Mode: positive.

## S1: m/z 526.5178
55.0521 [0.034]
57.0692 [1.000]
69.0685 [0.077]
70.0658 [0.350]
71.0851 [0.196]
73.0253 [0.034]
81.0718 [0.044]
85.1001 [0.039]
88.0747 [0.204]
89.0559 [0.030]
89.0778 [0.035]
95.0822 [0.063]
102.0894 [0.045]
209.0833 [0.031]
Composition C33H68NO3+; not identified further. Elutes at 2.6 min.
Peak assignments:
  57.0692 = C4H9+
  69.0685 = C5H9+
  71.0851 = C5H11+

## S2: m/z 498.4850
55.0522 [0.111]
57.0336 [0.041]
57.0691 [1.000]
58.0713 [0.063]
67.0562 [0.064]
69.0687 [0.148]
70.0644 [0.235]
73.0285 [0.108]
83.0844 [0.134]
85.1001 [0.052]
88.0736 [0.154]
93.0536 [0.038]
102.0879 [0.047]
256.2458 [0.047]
Composition C31H64NO3+; not identified further. Elutes at 2.6 min.
Peak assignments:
  57.0336 = C3H5O+
  57.0691 = C4H9+
  69.0687 = C5H9+
  73.0285 = C3H5O2+
  83.0844 = C6H11+
  85.1001 = C6H13+

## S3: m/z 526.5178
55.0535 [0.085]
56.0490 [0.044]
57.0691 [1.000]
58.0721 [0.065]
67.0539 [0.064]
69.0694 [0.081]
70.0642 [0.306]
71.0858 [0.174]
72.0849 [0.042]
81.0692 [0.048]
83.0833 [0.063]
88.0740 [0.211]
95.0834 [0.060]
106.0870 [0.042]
Composition C33H68NO3+; not identified further. Elutes at 2.6 min.
Peak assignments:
  55.0535 = C4H7+
  57.0691 = C4H9+
  67.0539 = C5H7+
  69.0694 = C5H9+
  71.0858 = C5H11+
  81.0692 = C6H9+

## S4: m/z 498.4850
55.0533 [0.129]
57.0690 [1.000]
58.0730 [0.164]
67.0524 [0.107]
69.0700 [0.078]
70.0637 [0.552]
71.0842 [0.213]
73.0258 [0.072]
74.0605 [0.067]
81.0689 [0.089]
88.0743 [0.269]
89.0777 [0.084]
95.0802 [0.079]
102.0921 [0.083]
Composition C31H64NO3+; not identified further. Elutes at 2.6 min.
Peak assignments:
  55.0533 = C4H7+
  57.0690 = C4H9+
  67.0524 = C5H7+
  69.0700 = C5H9+
  71.0842 = C5H11+
  81.0689 = C6H9+

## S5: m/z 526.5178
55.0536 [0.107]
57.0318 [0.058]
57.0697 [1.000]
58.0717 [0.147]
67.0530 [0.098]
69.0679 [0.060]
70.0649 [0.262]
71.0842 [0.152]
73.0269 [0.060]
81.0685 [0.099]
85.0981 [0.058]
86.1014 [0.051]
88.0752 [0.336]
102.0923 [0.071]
Composition C33H68NO3+; not identified further. Elutes at 2.6 min.
Peak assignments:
  55.0536 = C4H7+
  57.0318 = C3H5O+
  57.0697 = C4H9+
  67.0530 = C5H7+
  71.0842 = C5H11+
  73.0269 = C3H5O2+
  81.0685 = C6H9+

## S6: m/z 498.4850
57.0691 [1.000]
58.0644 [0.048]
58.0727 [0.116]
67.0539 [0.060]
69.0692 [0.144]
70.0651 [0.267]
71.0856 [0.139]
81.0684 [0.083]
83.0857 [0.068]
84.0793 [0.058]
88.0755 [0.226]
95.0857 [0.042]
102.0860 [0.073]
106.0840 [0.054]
Composition C31H64NO3+; not identified further. Elutes at 2.6 min.
Peak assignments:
  57.0691 = C4H9+
  67.0539 = C5H7+
  69.0692 = C5H9+
  71.0856 = C5H11+
  81.0684 = C6H9+
  83.0857 = C6H11+
  95.0857 = C7H11+

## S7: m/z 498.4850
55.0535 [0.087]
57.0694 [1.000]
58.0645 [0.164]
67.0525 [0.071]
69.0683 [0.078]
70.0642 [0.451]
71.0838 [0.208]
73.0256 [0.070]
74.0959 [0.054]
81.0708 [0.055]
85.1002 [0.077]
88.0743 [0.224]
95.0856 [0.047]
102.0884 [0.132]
Composition C31H64NO3+; not identified further. Elutes at 2.6 min.
Peak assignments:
  55.0535 = C4H7+
  57.0694 = C4H9+
  67.0525 = C5H7+
  69.0683 = C5H9+
  71.0838 = C5H11+
  81.0708 = C6H9+
  85.1002 = C6H13+
  95.0856 = C7H11+

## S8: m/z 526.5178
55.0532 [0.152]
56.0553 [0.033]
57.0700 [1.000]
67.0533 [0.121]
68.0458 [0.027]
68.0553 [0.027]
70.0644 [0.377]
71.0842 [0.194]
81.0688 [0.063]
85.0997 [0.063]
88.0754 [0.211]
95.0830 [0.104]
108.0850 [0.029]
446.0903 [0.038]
Composition C33H68NO3+; not identified further. Elutes at 2.6 min.
Peak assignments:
  55.0532 = C4H7+
  57.0700 = C4H9+
  67.0533 = C5H7+
  71.0842 = C5H11+
  81.0688 = C6H9+
  85.0997 = C6H13+

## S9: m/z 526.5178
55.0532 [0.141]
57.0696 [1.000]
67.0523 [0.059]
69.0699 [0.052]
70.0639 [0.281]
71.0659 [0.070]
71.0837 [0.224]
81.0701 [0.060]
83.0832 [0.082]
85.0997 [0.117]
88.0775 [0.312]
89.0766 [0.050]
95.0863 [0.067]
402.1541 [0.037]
Composition C33H68NO3+; not identified further. Elutes at 2.7 min.
Peak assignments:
  55.0532 = C4H7+
  57.0696 = C4H9+
  69.0699 = C5H9+
  71.0837 = C5H11+
  81.0701 = C6H9+
  85.0997 = C6H13+
  95.0863 = C7H11+

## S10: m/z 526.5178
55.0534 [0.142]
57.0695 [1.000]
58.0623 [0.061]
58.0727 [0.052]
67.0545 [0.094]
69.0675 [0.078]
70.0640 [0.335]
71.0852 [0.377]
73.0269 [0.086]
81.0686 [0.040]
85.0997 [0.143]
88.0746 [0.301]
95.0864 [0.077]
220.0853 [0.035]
Composition C33H68NO3+; not identified further. Elutes at 2.7 min.
Peak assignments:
  55.0534 = C4H7+
  57.0695 = C4H9+
  67.0545 = C5H7+
  71.0852 = C5H11+
  73.0269 = C3H5O2+
  81.0686 = C6H9+
  85.0997 = C6H13+
  95.0864 = C7H11+

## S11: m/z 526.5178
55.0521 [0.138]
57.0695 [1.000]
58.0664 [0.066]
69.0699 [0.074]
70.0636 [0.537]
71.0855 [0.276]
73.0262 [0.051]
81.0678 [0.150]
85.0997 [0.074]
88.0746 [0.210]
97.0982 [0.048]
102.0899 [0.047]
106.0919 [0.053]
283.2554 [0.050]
Composition C33H68NO3+; not identified further. Elutes at 2.7 min.
Peak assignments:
  57.0695 = C4H9+
  69.0699 = C5H9+
  71.0855 = C5H11+
  85.0997 = C6H13+

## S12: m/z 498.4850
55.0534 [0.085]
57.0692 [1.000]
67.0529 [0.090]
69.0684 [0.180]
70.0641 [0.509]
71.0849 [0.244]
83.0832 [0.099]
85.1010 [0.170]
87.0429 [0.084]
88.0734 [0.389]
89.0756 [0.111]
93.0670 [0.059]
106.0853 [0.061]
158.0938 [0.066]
Composition C31H64NO3+; not identified further. Elutes at 2.7 min.
Peak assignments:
  55.0534 = C4H7+
  57.0692 = C4H9+
  67.0529 = C5H7+
  69.0684 = C5H9+
  71.0849 = C5H11+
  85.1010 = C6H13+
  87.0429 = C4H7O2+

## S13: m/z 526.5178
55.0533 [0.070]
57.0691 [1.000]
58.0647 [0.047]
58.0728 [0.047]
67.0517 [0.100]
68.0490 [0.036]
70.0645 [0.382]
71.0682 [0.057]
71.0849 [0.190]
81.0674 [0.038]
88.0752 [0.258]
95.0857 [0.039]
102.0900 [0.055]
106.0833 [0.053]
Composition C33H68NO3+; not identified further. Elutes at 2.7 min.
Peak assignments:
  55.0533 = C4H7+
  57.0691 = C4H9+
  71.0849 = C5H11+

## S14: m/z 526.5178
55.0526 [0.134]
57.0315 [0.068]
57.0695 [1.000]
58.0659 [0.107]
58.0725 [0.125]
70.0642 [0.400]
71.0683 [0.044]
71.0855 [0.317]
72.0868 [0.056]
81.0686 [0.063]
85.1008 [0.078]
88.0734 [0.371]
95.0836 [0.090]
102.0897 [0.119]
Composition C33H68NO3+; not identified further. Elutes at 2.7 min.
Peak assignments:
  55.0526 = C4H7+
  57.0695 = C4H9+
  71.0855 = C5H11+
  81.0686 = C6H9+
  85.1008 = C6H13+
  95.0836 = C7H11+

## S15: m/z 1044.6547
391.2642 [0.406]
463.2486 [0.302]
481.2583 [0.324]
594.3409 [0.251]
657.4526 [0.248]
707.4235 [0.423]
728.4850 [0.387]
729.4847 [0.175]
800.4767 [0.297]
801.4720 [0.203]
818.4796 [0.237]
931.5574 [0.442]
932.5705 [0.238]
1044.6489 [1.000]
Surfactin B, CC(C)CCCCCCCCC1CC(=O)NC(CCC(=O)O)C(=O)NC(CC(C)C)C(=O)NC(CC(C)C)C(=O)NC(C(C)C)C(=O)NC(CC(=O)O)C(=O)NC(CC(C)C)C(=O)NC(CC(C)C)C(=O)O1 or a close isomer (C52H91N7O13, [M+Na]+). Class: Peptidomimetics. Elutes at 2.7 min.
Structure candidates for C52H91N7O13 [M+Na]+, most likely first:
  CCC(C)C1NC(=O)C(CC(C)C)NC(=O)C(CC(=O)O)NC(=O)C(C(C)C)NC(=O)C(CC(C)C)NC(=O)C(CC(C)C)NC(=O)C(CCC(=O)O)NC(=O)CC(CCCCCCCCC(C)C)OC1=O (0.09)
  CCC(C)CCCCCCCC1CC(=O)NC(CCC(=O)O)C(=O)NC(CC(C)C)C(=O)NC(CC(C)C)C(=O)NC(C(C)C)C(=O)NC(CC(=O)O)C(=O)NC(CC(C)C)C(=O)NC(CC(C)C)C(=O)O1 (0.06)
  Surfactin B, CC(C)CCCCCCCCC1CC(=O)NC(CCC(=O)O)C(=O)NC(CC(C)C)C(=O)NC(CC(C)C)C(=O)NC(C(C)C)C(=O)NC(CC(=O)O)C(=O)NC(CC(C)C)C(=O)NC(CC(C)C)C(=O)O1 (0.04)
  something else (0.81)

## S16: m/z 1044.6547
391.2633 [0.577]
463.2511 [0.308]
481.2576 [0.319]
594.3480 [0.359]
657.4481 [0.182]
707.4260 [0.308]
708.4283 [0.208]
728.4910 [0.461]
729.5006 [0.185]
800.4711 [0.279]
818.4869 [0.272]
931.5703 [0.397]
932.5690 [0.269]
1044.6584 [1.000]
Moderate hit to Surfactin B, CC(C)CCCCCCCCC1CC(=O)NC(CCC(=O)O)C(=O)NC(CC(C)C)C(=O)NC(CC(C)C)C(=O)NC(C(C)C)C(=O)NC(CC(=O)O)C(=O)NC(CC(C)C)C(=O)NC(CC(C)C)C(=O)O1; C52H91N7O13 as [M+Na]+. The formula is firmer than the structure. Branching and double-bond position are not determined by this spectrum. Compound class: Organic acids and derivatives > Peptidomimetics. Elutes at 2.7 min.

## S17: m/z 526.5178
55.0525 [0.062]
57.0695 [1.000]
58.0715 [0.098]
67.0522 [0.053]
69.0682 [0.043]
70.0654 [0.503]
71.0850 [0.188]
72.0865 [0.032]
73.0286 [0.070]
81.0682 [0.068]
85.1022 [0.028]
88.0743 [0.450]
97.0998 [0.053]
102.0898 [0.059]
Composition C33H68NO3+; not identified further. Elutes at 2.8 min.
Peak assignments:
  55.0525 = C4H7+
  57.0695 = C4H9+
  69.0682 = C5H9+
  71.0850 = C5H11+
  73.0286 = C3H5O2+
  81.0682 = C6H9+
  97.0998 = C7H13+

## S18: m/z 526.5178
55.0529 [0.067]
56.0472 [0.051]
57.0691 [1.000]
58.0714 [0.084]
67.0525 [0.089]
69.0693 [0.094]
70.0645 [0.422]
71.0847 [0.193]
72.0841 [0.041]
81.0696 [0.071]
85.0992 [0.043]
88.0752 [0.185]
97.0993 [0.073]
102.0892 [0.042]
Composition C33H68NO3+; not identified further. Elutes at 2.8 min.
Peak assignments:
  55.0529 = C4H7+
  57.0691 = C4H9+
  67.0525 = C5H7+
  69.0693 = C5H9+
  71.0847 = C5H11+
  81.0696 = C6H9+
  97.0993 = C7H13+

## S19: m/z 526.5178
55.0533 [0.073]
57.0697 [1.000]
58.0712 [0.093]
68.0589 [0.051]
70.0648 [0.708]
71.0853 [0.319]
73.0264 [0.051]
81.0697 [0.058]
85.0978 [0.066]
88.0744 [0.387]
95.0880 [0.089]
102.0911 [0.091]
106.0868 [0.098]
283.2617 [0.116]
Composition C33H68NO3+; not identified further. Elutes at 2.8 min.
Peak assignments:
  55.0533 = C4H7+
  57.0697 = C4H9+
  71.0853 = C5H11+
  81.0697 = C6H9+
  283.2617 = C18H35O2+

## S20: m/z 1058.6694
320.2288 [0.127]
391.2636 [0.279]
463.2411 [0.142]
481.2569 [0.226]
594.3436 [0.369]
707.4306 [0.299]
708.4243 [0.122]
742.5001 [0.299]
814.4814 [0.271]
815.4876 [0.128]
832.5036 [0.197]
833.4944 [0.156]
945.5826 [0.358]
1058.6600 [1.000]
C53H93N7NaO13+; most likely C53H93N7O13 as [M+Na]+. No structure assigned. Class: Peptidomimetics. Elutes at 2.9 min.

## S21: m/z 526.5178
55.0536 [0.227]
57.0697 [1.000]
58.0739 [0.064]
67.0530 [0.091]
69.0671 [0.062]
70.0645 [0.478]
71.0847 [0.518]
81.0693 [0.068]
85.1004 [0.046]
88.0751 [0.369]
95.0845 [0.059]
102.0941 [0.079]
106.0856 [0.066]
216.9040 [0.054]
Composition C33H68NO3+; not identified further. Elutes at 2.9 min.
Peak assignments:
  55.0536 = C4H7+
  57.0697 = C4H9+
  67.0530 = C5H7+
  71.0847 = C5H11+
  81.0693 = C6H9+
  85.1004 = C6H13+
  95.0845 = C7H11+

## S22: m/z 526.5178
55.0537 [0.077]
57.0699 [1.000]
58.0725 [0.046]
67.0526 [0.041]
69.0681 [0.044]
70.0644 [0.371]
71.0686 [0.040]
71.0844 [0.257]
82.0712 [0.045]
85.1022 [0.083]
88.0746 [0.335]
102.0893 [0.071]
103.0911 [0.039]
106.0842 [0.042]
Composition C33H68NO3+; not identified further. Elutes at 2.9 min.
Peak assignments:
  55.0537 = C4H7+
  57.0699 = C4H9+
  67.0526 = C5H7+
  69.0681 = C5H9+
  71.0844 = C5H11+
  85.1022 = C6H13+

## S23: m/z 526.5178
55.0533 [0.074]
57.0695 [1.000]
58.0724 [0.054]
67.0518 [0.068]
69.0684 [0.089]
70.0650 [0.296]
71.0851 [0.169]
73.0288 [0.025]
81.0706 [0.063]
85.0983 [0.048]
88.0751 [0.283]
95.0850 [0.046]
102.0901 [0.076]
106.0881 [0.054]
Composition C33H68NO3+; not identified further. Elutes at 2.9 min.
Peak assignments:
  55.0533 = C4H7+
  57.0695 = C4H9+
  69.0684 = C5H9+
  71.0851 = C5H11+
  81.0706 = C6H9+
  95.0850 = C7H11+

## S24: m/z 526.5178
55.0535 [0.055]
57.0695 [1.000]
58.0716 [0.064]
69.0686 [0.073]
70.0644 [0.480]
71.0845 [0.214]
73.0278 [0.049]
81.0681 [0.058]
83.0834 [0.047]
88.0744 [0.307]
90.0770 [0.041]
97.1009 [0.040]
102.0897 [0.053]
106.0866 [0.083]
Composition C33H68NO3+; not identified further. Elutes at 2.9 min.
Peak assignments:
  55.0535 = C4H7+
  57.0695 = C4H9+
  69.0686 = C5H9+
  71.0845 = C5H11+
  73.0278 = C3H5O2+
  81.0681 = C6H9+

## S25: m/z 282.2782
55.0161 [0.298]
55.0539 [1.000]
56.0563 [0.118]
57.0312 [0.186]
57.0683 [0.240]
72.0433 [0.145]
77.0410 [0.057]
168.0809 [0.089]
Composition C18H36NO+; not identified further. Possibly formed in the source. Elutes at 2.9 min.
Peak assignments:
  55.0161 = C3H3O+
  55.0539 = C4H7+
  57.0683 = C4H9+
  72.0433 = C3H6NO+

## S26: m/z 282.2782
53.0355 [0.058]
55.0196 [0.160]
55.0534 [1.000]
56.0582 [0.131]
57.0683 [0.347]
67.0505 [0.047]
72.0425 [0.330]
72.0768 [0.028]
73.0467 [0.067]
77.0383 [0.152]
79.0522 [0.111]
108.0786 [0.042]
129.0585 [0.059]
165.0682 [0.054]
Composition C18H36NO+; not identified further. Class: Fatty Acyls. Possibly formed in the source. Elutes at 3.0 min.
Peak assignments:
  55.0534 = C4H7+
  57.0683 = C4H9+
  77.0383 = C6H5+

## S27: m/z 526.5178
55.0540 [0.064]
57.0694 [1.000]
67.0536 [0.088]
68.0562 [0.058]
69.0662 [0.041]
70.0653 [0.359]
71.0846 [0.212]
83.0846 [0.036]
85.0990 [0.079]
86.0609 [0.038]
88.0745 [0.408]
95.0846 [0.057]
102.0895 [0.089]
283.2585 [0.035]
Composition C33H68NO3+; not identified further. Elutes at 3.0 min.
Peak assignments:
  55.0540 = C4H7+
  57.0694 = C4H9+
  67.0536 = C5H7+
  71.0846 = C5H11+
  95.0846 = C7H11+

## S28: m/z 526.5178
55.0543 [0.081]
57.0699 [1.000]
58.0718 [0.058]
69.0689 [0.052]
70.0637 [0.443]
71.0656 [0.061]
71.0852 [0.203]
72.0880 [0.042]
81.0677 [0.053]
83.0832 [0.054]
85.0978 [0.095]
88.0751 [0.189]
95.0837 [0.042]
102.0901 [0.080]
Composition C33H68NO3+; not identified further. Elutes at 3.0 min.
Peak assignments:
  55.0543 = C4H7+
  57.0699 = C4H9+
  69.0689 = C5H9+
  71.0852 = C5H11+
  95.0837 = C7H11+

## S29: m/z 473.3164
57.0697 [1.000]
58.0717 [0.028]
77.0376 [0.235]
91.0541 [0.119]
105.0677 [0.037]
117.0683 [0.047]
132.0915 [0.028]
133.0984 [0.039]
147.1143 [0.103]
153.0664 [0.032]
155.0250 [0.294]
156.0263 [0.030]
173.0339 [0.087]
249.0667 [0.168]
Composition C29H46O3P+; not identified further. Class: Benzene and substituted derivatives. Elutes at 3.1 min.
Peak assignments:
  57.0697 = C4H9+
  77.0376 = C6H5+
  91.0541 = C7H7+
  117.0683 = C9H9+
  173.0339 = C7H10O3P+

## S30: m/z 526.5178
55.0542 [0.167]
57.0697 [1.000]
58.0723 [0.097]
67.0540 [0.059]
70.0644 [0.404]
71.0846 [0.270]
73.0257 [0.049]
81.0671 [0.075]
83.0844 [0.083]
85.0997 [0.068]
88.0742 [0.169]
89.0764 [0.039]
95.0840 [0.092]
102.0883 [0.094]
Composition C33H68NO3+; not identified further. Elutes at 3.1 min.
Peak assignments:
  55.0542 = C4H7+
  57.0697 = C4H9+
  67.0540 = C5H7+
  71.0846 = C5H11+
  83.0844 = C6H11+
  85.0997 = C6H13+
  95.0840 = C7H11+

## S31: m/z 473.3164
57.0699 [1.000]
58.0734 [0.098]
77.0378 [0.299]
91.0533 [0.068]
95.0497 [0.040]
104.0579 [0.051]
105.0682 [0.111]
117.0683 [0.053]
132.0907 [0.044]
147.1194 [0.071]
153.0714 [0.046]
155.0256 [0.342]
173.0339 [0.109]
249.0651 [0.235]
Composition C29H46O3P+; not identified further. Class: Benzene and substituted derivatives. Elutes at 3.1 min.
Peak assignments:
  57.0699 = C4H9+
  77.0378 = C6H5+
  91.0533 = C7H7+
  105.0682 = C8H9+
  117.0683 = C9H9+
  173.0339 = C7H10O3P+
  249.0651 = C13H14O3P+

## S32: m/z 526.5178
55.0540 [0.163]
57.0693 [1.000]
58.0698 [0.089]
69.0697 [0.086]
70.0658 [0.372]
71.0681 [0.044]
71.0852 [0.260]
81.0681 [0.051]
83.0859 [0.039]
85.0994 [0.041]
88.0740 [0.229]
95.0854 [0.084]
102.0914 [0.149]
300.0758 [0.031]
Composition C33H68NO3+; not identified further. Elutes at 3.1 min.
Peak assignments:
  55.0540 = C4H7+
  57.0693 = C4H9+
  69.0697 = C5H9+
  71.0852 = C5H11+
  81.0681 = C6H9+
  85.0994 = C6H13+
  95.0854 = C7H11+

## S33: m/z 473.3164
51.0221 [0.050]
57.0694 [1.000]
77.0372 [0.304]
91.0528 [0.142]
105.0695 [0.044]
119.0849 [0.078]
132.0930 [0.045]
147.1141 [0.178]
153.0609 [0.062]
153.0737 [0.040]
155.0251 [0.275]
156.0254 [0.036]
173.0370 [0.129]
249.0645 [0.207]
Composition C29H46O3P+; not identified further. Class: Benzene and substituted derivatives. Elutes at 3.1 min.
Peak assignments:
  51.0221 = C4H3+
  57.0694 = C4H9+
  77.0372 = C6H5+
  91.0528 = C7H7+
  105.0695 = C8H9+
  119.0849 = C9H11+
  249.0645 = C13H14O3P+

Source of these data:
Species: Antarctic bacteria
Mass spectrometer: Agilent QTOF
Medium: ES
Data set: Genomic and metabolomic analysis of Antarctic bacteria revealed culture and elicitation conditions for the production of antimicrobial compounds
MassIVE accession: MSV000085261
